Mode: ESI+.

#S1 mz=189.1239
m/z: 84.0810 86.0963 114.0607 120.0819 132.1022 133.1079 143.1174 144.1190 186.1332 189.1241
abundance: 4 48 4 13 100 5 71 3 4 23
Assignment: Likely formula C8H16N2O3 ([M+H]+, ion C8H17N2O3+). Class: Carboxylic acids and derivatives. Eluted at 0.6 min.
Assigned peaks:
86.0963 C5H12N+
132.1022 C6H14NO2+ (C2H3NO lost)
143.1174 C7H15N2O+ (CH2O2 lost)
189.1241 C8H17N2O3+ precursor
Structure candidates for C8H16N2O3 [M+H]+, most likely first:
Gly-Ile, CCC(C)C(NC(=O)CN)C(=O)O, p=15%
Gly-Leu, CC(C)CC(NC(=O)CN)C(=O)O, p=12%
none of these, p=73%

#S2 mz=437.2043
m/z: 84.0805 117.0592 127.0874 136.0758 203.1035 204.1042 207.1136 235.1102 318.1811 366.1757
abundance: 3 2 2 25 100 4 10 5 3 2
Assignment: Likely formula C20H28N4O7 ([M+H]+, ion C20H29N4O7+). Eluted at 0.7 min.
Assigned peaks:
136.0758 C8H10NO+
203.1035 C8H15N2O4+
207.1136 C11H15N2O2+
Structure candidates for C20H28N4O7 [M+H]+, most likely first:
CC(N)C(=O)NC(Cc1ccc(O)cc1)C(=O)N1CCCC1C(=O)NC(CO)C(=O)O (in silico), p=21%
none of these, p=79%

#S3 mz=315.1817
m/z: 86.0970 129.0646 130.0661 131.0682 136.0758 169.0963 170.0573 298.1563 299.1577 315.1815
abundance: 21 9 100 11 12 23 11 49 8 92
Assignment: Likely formula C17H22N4O2 ([M+H]+, ion C17H23N4O2+). Eluted at 0.8 min.
Assigned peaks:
86.0970 C5H12N+
129.0646 C5H9N2O2+
130.0661 C9H8N+
136.0758 C8H10NO+
169.0963 C8H13N2O2+
170.0573 C9H6N4+•
298.1563 C17H20N3O2+ (NH3 lost)

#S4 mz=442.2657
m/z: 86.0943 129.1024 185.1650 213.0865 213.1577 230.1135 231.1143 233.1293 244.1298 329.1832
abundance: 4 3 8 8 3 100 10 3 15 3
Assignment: Likely formula C20H35N5O6 ([M+H]+, ion C20H36N5O6+). Eluted at 0.8 min.
Assigned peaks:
185.1650 C10H21N2O+
213.0865 C9H13N2O4+
230.1135 C9H16N3O4+
244.1298 C10H18N3O4+
Structure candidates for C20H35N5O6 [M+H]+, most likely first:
CCC(C)C(N)C(=O)NC(C(=O)N1CCCC1C(=O)NC(CC(N)=O)C(=O)O)C(C)C (in silico), p=10%
CC(C)CC(N)C(=O)NC(C(=O)N1CCCC1C(=O)NC(CC(N)=O)C(=O)O)C(C)C (in silico), p=7%
none of these, p=83%

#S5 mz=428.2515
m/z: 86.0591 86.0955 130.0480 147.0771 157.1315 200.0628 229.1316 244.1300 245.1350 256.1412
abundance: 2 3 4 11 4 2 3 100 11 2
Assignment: Likely formula C19H33N5O6 ([M+H]+, ion C19H34N5O6+). Class: Polypeptides. Eluted at 1.0 min.
Assigned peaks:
147.0771 C5H11N2O3+
244.1300 C10H18N3O4+
Structure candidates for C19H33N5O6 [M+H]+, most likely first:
CCC(C)C(NC(=O)C(C)N)C(=O)N1CCCC1C(=O)NC(CCC(N)=O)C(=O)O (in silico), p=14%
CC(C)CC(NC(=O)C(C)N)C(=O)N1CCCC1C(=O)NC(CCC(N)=O)C(=O)O (in silico), p=9%
none of these, p=77%

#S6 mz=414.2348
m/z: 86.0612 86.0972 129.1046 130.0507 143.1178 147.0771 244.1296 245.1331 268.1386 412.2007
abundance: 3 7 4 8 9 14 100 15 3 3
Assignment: Likely formula C18H31N5O6 ([M+H]+, ion C18H32N5O6+). Eluted at 1.0 min.
Assigned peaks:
86.0972 C5H12N+
130.0507 C5H8NO3+
143.1178 C7H15N2O+
147.0771 C5H11N2O3+
244.1296 C10H18N3O4+
Structure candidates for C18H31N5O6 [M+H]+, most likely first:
CCC(C)C(NC(=O)CN)C(=O)N1CCCC1C(=O)NC(CCC(N)=O)C(=O)O (in silico), p=11%
CC(C)CC(NC(=O)CN)C(=O)N1CCCC1C(=O)NC(CCC(N)=O)C(=O)O (in silico), p=5%
none of these, p=84%

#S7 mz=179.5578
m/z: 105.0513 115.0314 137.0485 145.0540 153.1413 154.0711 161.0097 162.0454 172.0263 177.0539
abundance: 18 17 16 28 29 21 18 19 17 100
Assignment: Unknown. Eluted at 1.6 min.

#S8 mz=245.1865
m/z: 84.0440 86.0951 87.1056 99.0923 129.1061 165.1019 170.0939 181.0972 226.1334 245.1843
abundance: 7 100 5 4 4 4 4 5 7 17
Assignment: Likely formula C12H24N2O3 ([M+H]+, ion C12H25N2O3+). Class: Carboxylic acids and derivatives. Eluted at 1.8 min.
Assigned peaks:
84.0440 C4H6NO+
86.0951 C5H12N+
99.0923 C5H11N2+
165.1019 C9H13N2O+ (C3H12O2 lost)
245.1843 C12H25N2O3+ precursor
Structure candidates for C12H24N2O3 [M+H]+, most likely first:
Leucylleucine, CC(C)CC(N)C(=O)NC(CC(C)C)C(=O)O, p=11%
H-Leu-Ile-OH, CCC(C)C(NC(=O)C(N)CC(C)C)C(=O)O, p=11%
H-Ile-Leu-OH, CCC(C)C(N)C(=O)NC(CC(C)C)C(=O)O, p=5%
2-[[(2S)-2-amino-4-methylpentanoyl]amino]hexanoic acid, CCCCC(NC(=O)C(N)CC(C)C)C(=O)O, p=5%
none of these, p=68%

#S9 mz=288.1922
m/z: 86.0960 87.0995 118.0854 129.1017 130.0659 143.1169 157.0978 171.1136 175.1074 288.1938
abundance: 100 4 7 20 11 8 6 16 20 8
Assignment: Likely formula C13H25N3O4 ([M+H]+, ion C13H26N3O4+). Eluted at 2.0 min.
Assigned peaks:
86.0960 C5H12N+
118.0854 C5H12NO2+
129.1017 C6H13N2O+
130.0659 C9H8N+
143.1169 C7H15N2O+
157.0978 C7H13N2O2+
171.1136 C8H15N2O2+
175.1074 C7H15N2O3+
288.1938 C13H26N3O4+ precursor
Structure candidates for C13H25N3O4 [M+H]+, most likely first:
Gly-Val-Leu, CC(C)CC(NC(=O)C(NC(=O)CN)C(C)C)C(=O)O, p=10%
Gly-Leu-Val, CC(C)CC(NC(=O)CN)C(=O)NC(C(=O)O)C(C)C, p=8%
Leu-Gly-Val, CC(C)CC(N)C(=O)NCC(=O)NC(C(=O)O)C(C)C, p=7%
Gly-Ile-Val, CCC(C)C(NC(=O)CN)C(=O)NC(C(=O)O)C(C)C, p=6%
Gly-Val-Ile, CCC(C)C(NC(=O)C(NC(=O)CN)C(C)C)C(=O)O, p=5%
none of these, p=64%

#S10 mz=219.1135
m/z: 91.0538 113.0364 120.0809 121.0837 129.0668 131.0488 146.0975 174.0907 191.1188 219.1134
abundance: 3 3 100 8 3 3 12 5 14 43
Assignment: Ion formula C12H15N2O2+; adduct and structure open. Eluted at 2.3 min.
Assigned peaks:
146.0975 C10H12N+ (C2H3NO2 lost)
174.0907 C11H12NO+ (CH3NO lost)
191.1188 C11H15N2O+ (CO lost)
219.1134 C12H15N2O2+ precursor
Structure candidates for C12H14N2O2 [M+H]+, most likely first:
Cyclo(L-Phe-Ala), CC1NC(=O)C(Cc2ccccc2)NC1=O, p=46%
none of these, p=54%

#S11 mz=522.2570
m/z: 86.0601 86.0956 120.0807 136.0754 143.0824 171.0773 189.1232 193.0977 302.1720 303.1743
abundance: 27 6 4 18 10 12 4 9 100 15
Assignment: Likely formula C24H35N5O8 ([M+H]+, ion C24H36N5O8+). Class: Carboxylic acids and derivatives. Eluted at 2.4 min.
Assigned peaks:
86.0601 C4H8NO+
86.0956 C5H12N+
136.0754 C8H10NO+
143.0824 C6H11N2O2+
171.0773 C7H11N2O3+
193.0977 C10H13N2O2+
302.1720 C13H24N3O5+
Structure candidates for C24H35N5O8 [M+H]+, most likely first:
CC(C)CC(NC(=O)CNC(=O)C1CC(O)CN1C(=O)C(Cc1ccc(O)cc1)NC(=O)CN)C(=O)O (in silico), p=6%
CCC(C)C(NC(=O)CNC(=O)C1CC(O)CN1C(=O)C(Cc1ccc(O)cc1)NC(=O)CN)C(=O)O (in silico), p=4%
none of these, p=90%

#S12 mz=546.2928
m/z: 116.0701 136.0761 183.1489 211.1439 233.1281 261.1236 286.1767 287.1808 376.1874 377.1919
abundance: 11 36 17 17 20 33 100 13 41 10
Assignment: Likely formula C27H39N5O7 ([M+H]+, ion C27H40N5O7+). Class: Polypeptides. Eluted at 2.4 min.
Assigned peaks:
116.0701 C5H10NO2+
136.0761 C8H10NO+
183.1489 C10H19N2O+
211.1439 C11H19N2O2+
233.1281 C13H17N2O2+
261.1236 C14H17N2O3+
286.1767 C13H24N3O4+
376.1874 C19H26N3O5+

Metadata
Study organism: Homo sapiens
Instrument: maXis
Study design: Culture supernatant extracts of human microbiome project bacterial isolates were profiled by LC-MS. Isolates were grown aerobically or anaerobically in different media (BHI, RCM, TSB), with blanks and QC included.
Medium: brain heart infusion broth
Method: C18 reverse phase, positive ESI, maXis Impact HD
Setting: anaerobic
Extract: SPE, 100% methanol elution
Material: culture supernatant
Strain: Fusobacterium nucleatum CTI-02
Title: HMP cultures full set
Keywords: bacteria, cultures, gut
Accession: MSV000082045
